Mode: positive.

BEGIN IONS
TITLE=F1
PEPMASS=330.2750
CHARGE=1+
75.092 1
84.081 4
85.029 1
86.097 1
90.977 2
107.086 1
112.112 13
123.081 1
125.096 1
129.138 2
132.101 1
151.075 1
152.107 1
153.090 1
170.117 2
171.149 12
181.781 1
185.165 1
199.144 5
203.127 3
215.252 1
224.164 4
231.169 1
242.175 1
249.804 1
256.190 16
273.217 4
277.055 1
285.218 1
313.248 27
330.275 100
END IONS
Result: Likely formula C17H35N3O3 ([M+H]+, ion C17H36N3O3+). RT = 143 s.
Ranked candidates for C17H35N3O3 [M+H]+: NCCCNCCCCNC(=O)CCCCCCCCC(=O)O (in silico) (12%); NCCCCNCCCNC(=O)CCCCCCCCC(=O)O (in silico) (3%); COC(=O)CCCCCCCC(=O)NCCCCNCCCN (in silico) (3%); none of these (82%)

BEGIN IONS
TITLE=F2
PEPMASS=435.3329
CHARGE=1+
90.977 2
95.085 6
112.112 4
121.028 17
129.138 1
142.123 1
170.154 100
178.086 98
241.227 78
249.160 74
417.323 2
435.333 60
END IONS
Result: Likely formula C24H42N4O3 ([M+H]+, ion C24H43N4O3+). Likely class: Benzene and substituted derivatives. RT = 154 s.
Ranked candidates for C24H42N4O3 [M+H]+: CCCCCCC(=O)NCCCNCCCCNCCCNC(=O)c1ccc(O)cc1 (in silico) (21%); none of these (79%)

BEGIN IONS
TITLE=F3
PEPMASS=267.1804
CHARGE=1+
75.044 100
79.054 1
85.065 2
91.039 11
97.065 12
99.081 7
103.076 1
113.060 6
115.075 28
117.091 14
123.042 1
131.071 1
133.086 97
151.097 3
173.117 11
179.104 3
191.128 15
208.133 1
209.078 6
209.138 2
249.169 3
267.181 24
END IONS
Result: Peaks explained: 191.128 C9H19O4+, 133.086 C6H13O3+, 117.091 C6H13O2+, 115.075 C6H11O2+, 97.065 C6H9O+, 75.044 C3H7O2+. Likely formula C12H26O6 ([M+H]+, ion C12H27O6+). RT = 136 s.
Ranked candidates for C12H26O6 [M+H]+: 1-[2,3-bis(2-hydroxypropoxy)propoxy]propan-2-ol, CC(O)COCC(COCC(C)O)OCC(C)O (17%); CC(O)COCC(O)COCC(C)OCC(C)O (in silico) (7%); 3-[2,3-bis(3-hydroxypropoxy)propoxy]propan-1-ol, OCCCOCC(COCCCO)OCCCO (4%); 2-[2,3-bis(2-hydroxypropoxy)propoxy]propan-1-ol, CC(O)COCC(COC(C)CO)OCC(C)O (4%); none of these (68%)

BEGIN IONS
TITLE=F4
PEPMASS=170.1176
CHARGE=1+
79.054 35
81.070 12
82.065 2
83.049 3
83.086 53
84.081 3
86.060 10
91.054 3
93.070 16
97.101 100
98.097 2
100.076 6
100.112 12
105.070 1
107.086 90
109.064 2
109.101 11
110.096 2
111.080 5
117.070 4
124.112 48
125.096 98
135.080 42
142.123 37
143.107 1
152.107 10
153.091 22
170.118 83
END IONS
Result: Fragment formulas: 125.096 C8H13O+, 107.086 C8H11+, 97.101 C7H13+. The ion is C9H16NO2+. RT = 146 s

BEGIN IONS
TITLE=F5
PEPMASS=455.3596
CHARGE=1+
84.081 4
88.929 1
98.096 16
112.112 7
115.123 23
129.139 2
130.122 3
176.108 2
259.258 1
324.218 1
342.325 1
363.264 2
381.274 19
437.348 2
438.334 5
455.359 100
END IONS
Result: Tentative composition C24H47N4O4+. This ion alone may not settle the call. RT = 148 s

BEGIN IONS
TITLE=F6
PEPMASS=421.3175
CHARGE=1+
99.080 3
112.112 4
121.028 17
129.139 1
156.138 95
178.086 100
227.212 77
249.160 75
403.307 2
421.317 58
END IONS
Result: Likely formula C23H40N4O3 ([M+H]+, ion C23H41N4O3+). Likely class: Benzene and substituted derivatives. RT = 140 s

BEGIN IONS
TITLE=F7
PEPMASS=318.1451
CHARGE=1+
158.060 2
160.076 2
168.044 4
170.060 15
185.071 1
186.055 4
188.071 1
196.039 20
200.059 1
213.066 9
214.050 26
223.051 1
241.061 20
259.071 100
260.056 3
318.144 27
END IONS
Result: The ion is C16H20N3O4+. RT = 134 s

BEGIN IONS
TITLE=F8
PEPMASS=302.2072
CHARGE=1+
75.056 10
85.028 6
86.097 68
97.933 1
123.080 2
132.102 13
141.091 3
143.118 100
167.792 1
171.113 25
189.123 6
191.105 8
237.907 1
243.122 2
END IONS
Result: Likely formula C14H27N3O4 ([M+H]+, ion C14H28N3O4+). RT = 150 s.
Ranked candidates for C14H27N3O4 [M+H]+: Gly-Ile-Ile, CCC(C)C(NC(=O)C(NC(=O)CN)C(C)CC)C(=O)O (17%); Gly-Leu-Ile, CCC(C)C(NC(=O)C(CC(C)C)NC(=O)CN)C(=O)O (5%); Gly-Ile-Leu, CCC(C)C(NC(=O)CN)C(=O)NC(CC(C)C)C(=O)O (4%); none of these (74%)

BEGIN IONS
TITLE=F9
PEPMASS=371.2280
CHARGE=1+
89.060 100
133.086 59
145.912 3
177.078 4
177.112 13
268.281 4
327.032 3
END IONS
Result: [M+H]+ of C16H34O9: Octaethylene glycol, OCCOCCOCCOCCOCCOCCOCCOCCO. Likely class: Organooxygen compounds. RT = 139 s.
Ranked candidates for C16H34O9 [M+H]+: Octaethylene glycol, OCCOCCOCCOCCOCCOCCOCCOCCO (91%); none of these (9%)

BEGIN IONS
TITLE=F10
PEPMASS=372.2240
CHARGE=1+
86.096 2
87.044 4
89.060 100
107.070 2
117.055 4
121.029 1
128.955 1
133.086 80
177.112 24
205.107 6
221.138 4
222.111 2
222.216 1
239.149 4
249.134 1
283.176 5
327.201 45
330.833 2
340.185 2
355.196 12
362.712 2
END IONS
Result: Likely formula C15H30O9 ([M+NH4]+, ion C15H34NO9+). Likely class: Carboxylic acids and derivatives. RT = 147 s.
Ranked candidates for C15H30O9 [M+NH4]+: O=C(O)CCOCCOCCOCCOCCOCCOCCO (43%); COC(=O)COCCOCCOCCOCCOCCOCCO (9%); none of these (48%)

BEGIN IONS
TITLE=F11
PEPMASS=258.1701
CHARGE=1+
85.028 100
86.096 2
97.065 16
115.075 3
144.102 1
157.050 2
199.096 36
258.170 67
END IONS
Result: acylcarnitine; CAR 6:1; C13H23NO4; [M+H]+. RT = 130 s

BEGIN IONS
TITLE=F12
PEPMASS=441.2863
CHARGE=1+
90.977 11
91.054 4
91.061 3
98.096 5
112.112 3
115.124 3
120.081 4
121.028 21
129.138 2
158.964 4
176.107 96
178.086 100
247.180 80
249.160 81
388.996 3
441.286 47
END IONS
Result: Assigned ions: 249.160 C14H21N2O2+, 247.180 C15H23N2O+, 178.086 C10H12NO2+, 176.107 C11H14NO+. Likely formula C25H36N4O3 ([M+H]+, ion C25H37N4O3+). Likely class: Benzene and substituted derivatives. RT = 132 s

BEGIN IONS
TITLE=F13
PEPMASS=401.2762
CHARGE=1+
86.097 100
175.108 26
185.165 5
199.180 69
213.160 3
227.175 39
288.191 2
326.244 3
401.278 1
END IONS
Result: Likely formula C19H36N4O5 ([M+H]+, ion C19H37N4O5+). Likely class: Polypeptides. RT = 137 s

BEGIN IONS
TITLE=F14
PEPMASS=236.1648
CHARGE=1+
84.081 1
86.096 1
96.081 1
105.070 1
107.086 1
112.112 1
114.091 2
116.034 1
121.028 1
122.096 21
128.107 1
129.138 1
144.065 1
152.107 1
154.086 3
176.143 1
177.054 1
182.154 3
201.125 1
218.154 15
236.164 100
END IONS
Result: Main product ions: 218.154 C14H20NO+, 154.086 C8H12NO2+, 122.096 C8H12N+. Likely formula C14H21NO2 ([M+H]+, ion C14H22NO2+). RT = 145 s.
Ranked candidates for C14H21NO2 [M+H]+: 6-hydroxy-N-(2-phenylethyl)hexanamide, O=C(CCCCCO)NCCc1ccccc1 (in silico) (8%); 6-(2-phenylethylamino)hexanoic acid, O=C(O)CCCCCNCCc1ccccc1 (5%); none of these (87%)

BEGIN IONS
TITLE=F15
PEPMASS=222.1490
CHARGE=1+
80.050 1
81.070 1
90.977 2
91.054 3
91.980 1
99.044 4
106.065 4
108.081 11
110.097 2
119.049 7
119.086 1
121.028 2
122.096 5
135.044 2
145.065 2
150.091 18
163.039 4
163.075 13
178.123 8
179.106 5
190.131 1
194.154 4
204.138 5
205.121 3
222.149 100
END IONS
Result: Fragments: 163.075 C10H11O2+, 150.091 C9H12NO+, 108.081 C7H10N+. The ion is C13H20NO2+. RT = 133 s

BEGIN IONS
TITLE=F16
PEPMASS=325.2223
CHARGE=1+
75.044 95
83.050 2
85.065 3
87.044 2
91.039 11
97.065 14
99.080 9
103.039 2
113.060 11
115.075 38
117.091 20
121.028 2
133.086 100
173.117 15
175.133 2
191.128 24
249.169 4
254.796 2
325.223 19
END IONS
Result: Likely formula C15H32O7 ([M+H]+, ion C15H33O7+). RT = 155 s.
Ranked candidates for C15H32O7 [M+H]+: CC(O)COCC(COCC(C)OCC(C)O)OCC(C)O (12%); CC(O)COC(C)COCC(O)COC(C)COC(C)CO (5%); none of these (83%)

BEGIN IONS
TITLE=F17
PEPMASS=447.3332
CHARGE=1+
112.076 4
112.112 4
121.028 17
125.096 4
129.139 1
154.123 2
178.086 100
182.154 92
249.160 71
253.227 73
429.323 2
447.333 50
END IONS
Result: Likely formula C25H42N4O3 ([M+H]+, ion C25H43N4O3+). Likely class: Benzene and substituted derivatives. RT = 159 s.
Ranked candidates for C25H42N4O3 [M+H]+: CCC=CCCCC(=O)NCCCNCCCCNCCCNC(=O)c1ccc(O)cc1 (in silico) (12%); none of these (88%)

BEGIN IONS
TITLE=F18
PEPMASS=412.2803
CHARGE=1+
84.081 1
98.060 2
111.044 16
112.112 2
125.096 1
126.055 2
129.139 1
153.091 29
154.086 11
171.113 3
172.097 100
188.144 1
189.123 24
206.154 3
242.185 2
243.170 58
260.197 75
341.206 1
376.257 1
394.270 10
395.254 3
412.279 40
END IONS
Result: Likely formula C21H37N3O5 ([M+H]+, ion C21H38N3O5+). RT = 159 s

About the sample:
Sample origin: Tunicata
Mass spectrometer: 6545 Q-TOF LC/MS
Preparation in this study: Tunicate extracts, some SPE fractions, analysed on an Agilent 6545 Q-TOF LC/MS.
Method: Agilent 6545 Q-TOF LC/MS
Material: tunicate
Dataset: South African Tunicate 2018 collection in Algoa Bay
Tags: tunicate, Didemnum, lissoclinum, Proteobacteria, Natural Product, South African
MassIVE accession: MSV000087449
